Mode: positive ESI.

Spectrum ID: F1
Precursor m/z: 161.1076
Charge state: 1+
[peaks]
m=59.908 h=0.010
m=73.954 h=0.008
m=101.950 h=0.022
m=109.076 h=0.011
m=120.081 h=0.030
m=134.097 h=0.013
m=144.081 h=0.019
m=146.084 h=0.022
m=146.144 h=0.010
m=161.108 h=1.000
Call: The ion is C10H13N2+. RT = 2.3 min.
Assigned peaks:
- m/z 161.108 C10H13N2+ precursor
- m/z 146.084 C9H10N2+•
- m/z 144.081 C10H10N+ (loss of NH3)
- m/z 134.097 C9H12N+ (loss of HCN)
- m/z 120.081 C8H10N+ (loss of C2H3N)
- m/z 109.076 C6H9N2+ (loss of C4H4)

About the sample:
Species: Homo sapiens
MS platform: Q Exactive
Material: tooth crown (enamel and dentin)
Treatment: hydrogen peroxide bleaching
Method: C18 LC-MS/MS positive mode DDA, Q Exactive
Project: phase 3 300 human teeth samples
